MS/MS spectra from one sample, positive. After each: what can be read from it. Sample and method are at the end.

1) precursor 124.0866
42.035 100 C2H4N+ loss of C4H6N2
79.053 6
83.061 47 C4H7N2+ loss of C2H3N
106.064 6
107.060 16 C6H7N2+ loss of NH3
124.086 54 C6H10N3+ precursor
Result: Composition C6H10N3+; not identified further. (p = 1.00). It comes off at 1844 s.

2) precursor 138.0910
43.019 4
53.040 6 C4H5+ loss of C4H7NO
56.049 5 C3H6N+ loss of C5H6O
68.057 3
77.038 3 C6H5+ loss of C2H7NO
79.052 2
94.063 7
95.022 4
95.072 7
96.081 7 C6H10N+ loss of C2H2O
97.074 2
109.089 5
110.097 3 C7H12N+ loss of CO
120.081 10 C8H10N+ loss of H2O
121.088 64 C8H11N+•
123.071 4
138.092 100 C8H12NO+ precursor
Result: Composition C8H12NO+; not identified further. (p = 0.99). It comes off at 1852 s.
Candidates, with the chance of each: 2,4,6-Trimethylpyridine 1-oxide, Cc1cc(C)[n+]([O-])c(C)c1 as [M+H]+ (0.17); 1-hydroxy-3,4,5-trimethylpyridin-1-ium, Cc1c[n+](O)cc(C)c1C as [M]+ (0.09); 1-hydroxy-2,3,4-trimethylpyridin-1-ium, Cc1cc[n+](O)c(C)c1C as [M]+ (0.09); 1-hydroxy-2,3,6-trimethylpyridin-1-ium, Cc1ccc(C)[n+](O)c1C as [M]+ (0.08); 2,4,5-trimethyl-1-oxidopyridin-1-ium, Cc1cc(C)[n+]([O-])cc1C as [M+H]+ (0.04); something else (0.53)

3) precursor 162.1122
43.019 67 C2H3O+
57.033 8 C3H5O+
60.081 84 C3H10N+
65.039 2
72.045 12 C3H6NO+ loss of C4H10O2
73.027 7
85.029 60 C4H5O2+ loss of C3H11NO
85.059 2
101.055 9
102.091 18 C5H12NO+ loss of C2H4O2
103.039 100 C4H7O3+ loss of C3H9N
103.129 3
117.052 6
122.080 2
162.110 35
Result: Composition C7H16NO3+; not identified further. Likely class: Organonitrogen compounds. (p = 1.00). It comes off at 1855 s.

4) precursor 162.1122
43.018 41 C2H3O+
57.034 21 C3H5O+
60.081 100 C3H10N+
73.027 18 C3H5O2+ loss of C4H11NO
84.046 7
85.028 34 C4H5O2+ loss of C3H11NO
102.089 41
103.038 75 C4H7O3+ loss of C3H9N
107.060 20
116.065 14
132.102 10 C6H14NO2+ loss of CH2O
162.112 78 C7H16NO3+ precursor
Result: Composition C7H16NO3+; not identified further. Likely class: Organonitrogen compounds. (p = 1.00). It comes off at 1857 s.

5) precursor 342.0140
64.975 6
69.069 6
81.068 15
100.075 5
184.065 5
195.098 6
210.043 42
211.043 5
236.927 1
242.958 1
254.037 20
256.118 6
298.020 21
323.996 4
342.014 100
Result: Not annotated. It comes off at 1863 s.

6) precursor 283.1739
45.034 100 C2H5O+
70.028 6
89.060 59 C4H9O2+
94.041 4
109.101 10 C8H13+
115.075 2
133.088 10
138.054 6
177.089 15
Result: C12H26O7, seen as [M+H]+; assigned to Hexaethylene glycol, OCCOCCOCCOCCOCCOCCO. Likely class: Organooxygen compounds. (p = 0.95). It comes off at 1870 s.
Candidates for C12H26O7 [M+H]+, with the chance of each: Hexaethylene glycol, OCCOCCOCCOCCOCCOCCO (0.95); something else (0.05)

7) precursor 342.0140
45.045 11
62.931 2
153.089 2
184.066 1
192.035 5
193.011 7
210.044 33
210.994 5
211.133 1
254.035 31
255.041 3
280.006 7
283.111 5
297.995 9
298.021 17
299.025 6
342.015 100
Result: Unknown. It comes off at 1873 s.

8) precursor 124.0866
42.035 100 C2H4N+ loss of C4H6N2
56.051 8
66.035 3
68.055 3
83.061 40 C4H7N2+ loss of C2H3N
124.087 99 C6H10N3+ precursor
Result: Composition C6H10N3+; not identified further. (p = 0.98). It comes off at 1876 s.

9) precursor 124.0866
42.034 83 C2H4N+ loss of C4H6N2
66.034 6 C4H4N+ loss of C2H6N2
83.061 88 C4H7N2+ loss of C2H3N
84.068 5
124.087 100 C6H10N3+ precursor
Result: Composition C6H10N3+; not identified further. (p = 0.98). It comes off at 1877 s.

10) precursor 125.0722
41.039 22 C3H5+ loss of C3H4N2O
42.034 100 C2H4N+ loss of C4H5NO
43.018 11 C2H3O+ loss of C4H6N2
44.013 6 CH2NO+ loss of C5H7N
51.023 13 C4H3+ loss of C2H6N2O
67.037 12
83.061 15 C4H7N2+ loss of C2H2O
84.044 47 C4H6NO+ loss of C2H3N
95.048 18
125.074 42
Result: Composition C6H9N2O+; not identified further. (p = 0.91). It comes off at 1878 s.

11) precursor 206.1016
44.050 45 C2H6N+
56.048 5 C3H6N+
59.061 16
62.059 4 C2H8NO+
71.050 17 C4H7O+
74.061 100 C3H8NO+
83.059 10
85.028 8 C4H5O2+
86.060 34 C4H8NO+
103.040 26 C4H7O3+
124.082 18
126.055 17 C6H8NO2+ loss of C2H8O3
127.037 15
129.051 14
146.079 10
148.091 11
187.978 6
188.092 11 C8H14NO4+ loss of H2O
Result: Best ion formula, uncertain: C8H16NO5+. (p = 0.84). It comes off at 1882 s.

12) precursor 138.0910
42.034 8 C2H4N+ loss of C6H8O
43.017 7 C2H3O+ loss of C6H9N
60.044 3 C2H6NO+ loss of C6H6
67.052 2
69.069 7 C5H9+ loss of C3H3NO
79.051 3
91.052 2
94.064 5
95.071 5
96.081 10 C6H10N+ loss of C2H2O
97.076 2
106.064 5
108.081 5 C7H10N+ loss of CH2O
110.094 4
120.053 1
121.088 43 C8H11N+•
123.075 6
138.091 100 C8H12NO+ precursor
Result: Composition C8H12NO+; not identified further. (p = 1.00). It comes off at 1887 s.
Candidates, with the chance of each: 2,4,6-Trimethylpyridine 1-oxide, Cc1cc(C)[n+]([O-])c(C)c1 as [M+H]+ (0.24); 1-hydroxy-2,4,5-trimethylpyridin-1-ium, Cc1cc(C)[n+](O)cc1C as [M]+ (0.13); 1-hydroxy-2,3,6-trimethylpyridin-1-ium, Cc1ccc(C)[n+](O)c1C as [M]+ (0.09); 1-hydroxy-2,3,4-trimethylpyridin-1-ium, Cc1cc[n+](O)c(C)c1C as [M]+ (0.07); 2,3,5-trimethyl-1-oxidopyridin-1-ium, Cc1cc(C)c(C)[n+]([O-])c1 as [M+H]+ (0.04); something else (0.43)

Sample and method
Organism or sample type: Homo sapiens
Instrument: 6545 Q-TOF LC/MS
Project: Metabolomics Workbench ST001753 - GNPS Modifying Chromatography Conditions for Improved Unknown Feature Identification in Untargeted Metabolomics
